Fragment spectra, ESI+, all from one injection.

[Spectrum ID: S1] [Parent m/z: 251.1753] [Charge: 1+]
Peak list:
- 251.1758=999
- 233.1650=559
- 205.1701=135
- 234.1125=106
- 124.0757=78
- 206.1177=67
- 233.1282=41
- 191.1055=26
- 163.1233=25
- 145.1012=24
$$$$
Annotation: Assigned ions: 233.1650 C14H21N2O+, 206.1177 C12H16NO2+, 205.1701 C13H21N2+, 163.1233 C10H15N2+, 145.1012 C11H13+, 124.0757 C7H10NO+. Ion C14H23N2O2+, likely [M+H]+ of C14H22N2O2; structure open. (p = 0.97). RT 242 s.

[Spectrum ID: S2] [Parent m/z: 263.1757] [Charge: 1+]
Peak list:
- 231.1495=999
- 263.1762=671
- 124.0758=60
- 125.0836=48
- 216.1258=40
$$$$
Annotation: Main product ions: 231.1495 C14H19N2O+, 124.0758 C7H10NO+. Composition C15H23N2O2+; not identified further. (p = 0.98). RT 285 s.

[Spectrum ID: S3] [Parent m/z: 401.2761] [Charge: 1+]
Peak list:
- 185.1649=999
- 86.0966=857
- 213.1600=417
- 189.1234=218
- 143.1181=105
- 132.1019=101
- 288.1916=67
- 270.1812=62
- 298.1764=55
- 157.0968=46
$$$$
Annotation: Assigned ions: 185.1649 C10H21N2O+, 86.0966 C5H12N+. Ion C19H37N4O5+, likely [M+H]+ of C19H36N4O5; structure open. Likely class: Polypeptides. (p = 1.00). RT 278 s.

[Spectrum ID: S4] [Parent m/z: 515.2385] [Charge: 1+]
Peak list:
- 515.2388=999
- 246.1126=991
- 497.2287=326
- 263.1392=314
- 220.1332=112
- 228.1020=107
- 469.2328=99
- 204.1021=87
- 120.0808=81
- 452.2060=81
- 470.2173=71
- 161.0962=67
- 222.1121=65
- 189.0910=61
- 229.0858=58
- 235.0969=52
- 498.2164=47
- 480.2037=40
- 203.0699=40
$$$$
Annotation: Peaks explained: 497.2287 C27H33N2O7+, 263.1392 C14H19N2O3+, 246.1126 C14H16NO3+, 220.1332 C13H18NO2+. Ion C27H35N2O8+, likely [M+H]+ of C27H34N2O8; structure open. (p = 0.87). RT 270 s.

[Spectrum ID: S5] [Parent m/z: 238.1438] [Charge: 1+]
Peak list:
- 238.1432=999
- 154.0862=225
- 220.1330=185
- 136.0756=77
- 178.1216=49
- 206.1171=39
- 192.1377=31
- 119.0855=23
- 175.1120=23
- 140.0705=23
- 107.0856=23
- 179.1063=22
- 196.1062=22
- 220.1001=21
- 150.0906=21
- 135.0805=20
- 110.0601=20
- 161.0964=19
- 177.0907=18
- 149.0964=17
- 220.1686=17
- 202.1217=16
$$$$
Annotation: Fragments: 220.1330 C13H18NO2+, 206.1171 C12H16NO2+, 192.1377 C12H18NO+, 154.0862 C8H12NO2+, 136.0756 C8H10NO+, 119.0855 C9H11+. Composition C13H20NO3+; not identified further. (p = 1.00). RT 253 s.

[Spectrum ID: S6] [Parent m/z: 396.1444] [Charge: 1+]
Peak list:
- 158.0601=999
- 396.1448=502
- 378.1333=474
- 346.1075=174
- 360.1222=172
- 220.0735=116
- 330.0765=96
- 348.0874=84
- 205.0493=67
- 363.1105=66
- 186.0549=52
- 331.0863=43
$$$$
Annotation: Fragment formulas: 378.1333 C22H20NO5+, 158.0601 C10H8NO+. Composition C22H22NO6+; not identified further. (p = 0.97). RT 292 s.

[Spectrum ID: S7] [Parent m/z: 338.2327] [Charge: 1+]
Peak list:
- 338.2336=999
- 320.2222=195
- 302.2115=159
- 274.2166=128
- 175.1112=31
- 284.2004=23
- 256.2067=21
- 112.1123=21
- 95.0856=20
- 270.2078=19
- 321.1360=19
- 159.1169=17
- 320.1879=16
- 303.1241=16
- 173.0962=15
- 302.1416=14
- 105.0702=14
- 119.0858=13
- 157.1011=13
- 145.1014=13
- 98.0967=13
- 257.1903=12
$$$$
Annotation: Assigned ions: 320.2222 C19H30NO3+, 302.2115 C19H28NO2+, 274.2166 C18H28NO+, 175.1112 C12H15O+. Ion C19H32NO4+, likely [M+H]+ of C19H31NO4; structure open. (p = 0.70). RT 295 s.

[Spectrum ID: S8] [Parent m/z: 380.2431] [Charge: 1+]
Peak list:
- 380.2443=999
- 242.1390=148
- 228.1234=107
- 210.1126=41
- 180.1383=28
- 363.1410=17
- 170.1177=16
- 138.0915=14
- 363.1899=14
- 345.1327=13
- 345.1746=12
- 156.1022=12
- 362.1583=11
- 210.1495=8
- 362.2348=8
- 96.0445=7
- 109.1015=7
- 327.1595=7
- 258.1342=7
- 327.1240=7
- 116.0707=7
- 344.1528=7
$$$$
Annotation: Main product ions: 242.1390 C12H20NO4+, 228.1234 C11H18NO4+, 210.1126 C11H16NO3+, 180.1383 C11H18NO+. Best ion formula, uncertain: C21H34NO5+. (p = 0.76). RT 263 s.

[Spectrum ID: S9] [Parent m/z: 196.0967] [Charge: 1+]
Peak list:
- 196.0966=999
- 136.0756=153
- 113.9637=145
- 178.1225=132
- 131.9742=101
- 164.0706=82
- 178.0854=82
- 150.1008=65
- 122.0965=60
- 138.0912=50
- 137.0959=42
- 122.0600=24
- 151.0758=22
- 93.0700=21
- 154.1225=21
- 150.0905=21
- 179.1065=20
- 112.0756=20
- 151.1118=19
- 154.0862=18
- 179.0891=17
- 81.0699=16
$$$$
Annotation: Fragment formulas: 178.0854 C10H12NO2+, 164.0706 C9H10NO2+, 136.0756 C8H10NO+, 122.0965 C8H12N+. Composition C10H14NO3+; not identified further. (p = 0.98). RT 261 s.

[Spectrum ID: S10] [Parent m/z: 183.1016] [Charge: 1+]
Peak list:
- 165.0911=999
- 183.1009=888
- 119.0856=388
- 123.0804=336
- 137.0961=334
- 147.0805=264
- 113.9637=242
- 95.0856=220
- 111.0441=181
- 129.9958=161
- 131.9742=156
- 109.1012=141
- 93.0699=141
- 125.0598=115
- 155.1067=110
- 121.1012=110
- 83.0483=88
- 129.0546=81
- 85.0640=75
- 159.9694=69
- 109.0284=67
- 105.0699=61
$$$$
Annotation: Peaks explained: 165.0911 C10H13O2+, 147.0805 C10H11O+, 137.0961 C9H13O+, 123.0804 C8H11O+, 119.0856 C9H11+, 95.0856 C7H11+. Composition C10H15O3+; not identified further. (p = 1.00). RT 237 s.

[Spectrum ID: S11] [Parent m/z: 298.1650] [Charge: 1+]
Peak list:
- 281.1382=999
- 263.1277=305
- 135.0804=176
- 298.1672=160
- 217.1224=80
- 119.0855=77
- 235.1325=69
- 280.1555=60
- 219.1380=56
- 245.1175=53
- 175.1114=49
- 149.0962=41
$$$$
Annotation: Assigned ions: 281.1382 C15H21O5+, 263.1277 C15H19O4+, 135.0804 C9H11O+. Ion C15H24NO5+, likely [M+NH4]+ of C15H20O5; structure open. (p = 0.97). RT 238 s.

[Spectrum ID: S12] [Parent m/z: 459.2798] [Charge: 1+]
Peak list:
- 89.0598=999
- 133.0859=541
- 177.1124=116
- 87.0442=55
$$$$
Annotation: Fragments: 177.1124 C8H17O4+, 133.0859 C6H13O3+, 89.0598 C4H9O2+, 87.0442 C4H7O2+. decaethylene glycol, OCCOCCOCCOCCOCCOCCOCCOCCOCCOCCO; C20H42O11, [M+H]+. No standard was run. Likely class: Organooxygen compounds. (p = 0.90). RT 247 s.
Structure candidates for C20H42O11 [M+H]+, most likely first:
  decaethylene glycol, OCCOCCOCCOCCOCCOCCOCCOCCOCCOCCO: 0.90
  something else: 0.10

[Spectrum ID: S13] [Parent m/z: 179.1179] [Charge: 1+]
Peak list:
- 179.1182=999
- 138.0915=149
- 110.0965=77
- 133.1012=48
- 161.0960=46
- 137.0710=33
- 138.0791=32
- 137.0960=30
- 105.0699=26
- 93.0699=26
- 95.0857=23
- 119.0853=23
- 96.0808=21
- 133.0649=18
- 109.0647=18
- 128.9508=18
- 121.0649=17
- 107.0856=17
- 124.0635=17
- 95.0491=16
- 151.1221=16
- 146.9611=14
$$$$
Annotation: Fragment formulas: 138.0915 C8H12NO+, 137.0960 C9H13O+, 137.0710 C7H9N2O+, 110.0965 C7H12N+, 105.0699 C8H9+, 93.0699 C7H9+. Composition C10H15N2O+; not identified further. (p = 0.99). RT 276 s.

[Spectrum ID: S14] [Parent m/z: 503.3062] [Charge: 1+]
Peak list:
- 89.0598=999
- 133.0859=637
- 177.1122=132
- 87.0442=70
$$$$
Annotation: Main product ions: 133.0859 C6H13O3+, 89.0598 C4H9O2+. undecaethylene glycol, C22H46O12, [M+H]+, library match (level 2). SMILES OCCOCCOCCOCCOCCOCCOCCOCCOCCOCCOCCO. Class: Organic oxygen compounds > Organooxygen compounds. RT 258 s.

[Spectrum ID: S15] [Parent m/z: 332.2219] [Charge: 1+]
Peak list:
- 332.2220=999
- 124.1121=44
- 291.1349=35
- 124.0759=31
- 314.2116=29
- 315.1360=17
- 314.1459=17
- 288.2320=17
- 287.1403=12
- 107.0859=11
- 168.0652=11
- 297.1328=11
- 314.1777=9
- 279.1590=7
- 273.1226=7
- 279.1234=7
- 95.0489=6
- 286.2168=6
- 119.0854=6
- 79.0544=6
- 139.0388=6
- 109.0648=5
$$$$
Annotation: Fragments: 314.2116 C20H28NO2+, 124.1121 C8H14N+, 124.0759 C7H10NO+. Composition C20H30NO3+; not identified further. (p = 0.99). RT 247 s.

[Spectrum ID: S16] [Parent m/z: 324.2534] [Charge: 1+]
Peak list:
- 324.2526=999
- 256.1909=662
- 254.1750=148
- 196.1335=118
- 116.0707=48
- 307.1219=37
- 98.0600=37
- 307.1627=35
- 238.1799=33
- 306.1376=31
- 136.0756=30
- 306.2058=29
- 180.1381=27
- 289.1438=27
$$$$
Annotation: Best ion formula, uncertain: C19H34NO3+. (p = 0.89). RT 276 s.

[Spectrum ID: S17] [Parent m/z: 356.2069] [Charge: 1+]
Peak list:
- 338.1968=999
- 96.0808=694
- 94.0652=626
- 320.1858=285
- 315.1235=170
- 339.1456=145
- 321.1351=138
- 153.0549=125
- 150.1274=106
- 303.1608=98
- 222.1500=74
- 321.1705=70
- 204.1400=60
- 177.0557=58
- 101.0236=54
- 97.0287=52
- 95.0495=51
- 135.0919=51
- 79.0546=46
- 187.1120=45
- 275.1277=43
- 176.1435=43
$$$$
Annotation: Composition C18H30NO6+; not identified further. (p = 0.99). RT 274 s.

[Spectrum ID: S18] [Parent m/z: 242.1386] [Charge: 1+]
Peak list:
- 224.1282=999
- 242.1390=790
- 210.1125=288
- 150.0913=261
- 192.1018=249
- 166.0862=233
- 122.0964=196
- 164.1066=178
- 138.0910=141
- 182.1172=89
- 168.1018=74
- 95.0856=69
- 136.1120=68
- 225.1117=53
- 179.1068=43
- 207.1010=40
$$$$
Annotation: Ion C12H20NO4+, likely [M+H]+ of C12H19NO4; structure open. (p = 0.90). RT 249 s.

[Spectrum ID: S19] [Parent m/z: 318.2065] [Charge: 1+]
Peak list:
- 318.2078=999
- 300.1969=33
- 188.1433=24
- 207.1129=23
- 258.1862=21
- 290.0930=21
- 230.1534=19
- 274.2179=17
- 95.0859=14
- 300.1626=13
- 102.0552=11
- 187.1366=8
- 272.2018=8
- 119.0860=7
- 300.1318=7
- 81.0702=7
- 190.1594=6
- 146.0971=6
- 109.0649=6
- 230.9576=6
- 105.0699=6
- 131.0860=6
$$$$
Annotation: Fragment formulas: 300.1969 C19H26NO2+, 258.1862 C17H24NO+, 188.1433 C13H18N+. Composition C19H28NO3+; not identified further. (p = 0.97). RT 290 s.

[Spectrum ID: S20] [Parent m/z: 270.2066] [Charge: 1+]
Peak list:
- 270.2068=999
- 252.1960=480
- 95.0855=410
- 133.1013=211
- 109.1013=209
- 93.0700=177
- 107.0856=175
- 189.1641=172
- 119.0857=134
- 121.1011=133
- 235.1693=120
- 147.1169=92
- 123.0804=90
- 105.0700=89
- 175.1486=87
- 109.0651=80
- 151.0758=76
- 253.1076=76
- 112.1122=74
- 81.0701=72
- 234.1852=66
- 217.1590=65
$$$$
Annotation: Main product ions: 252.1960 C15H26NO2+, 133.1013 C10H13+, 95.0855 C7H11+. Composition C15H28NO3+; not identified further. (p = 1.00). RT 283 s.

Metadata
Source given for the study: environmental samples
Mass spectrometer: Q Exactive
Material: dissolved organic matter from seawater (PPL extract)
Setting: oxycline
Method: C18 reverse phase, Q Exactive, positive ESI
Extract: solid phase extraction (PPL), methanol
Project: Lab ETNP 2017 and 2018
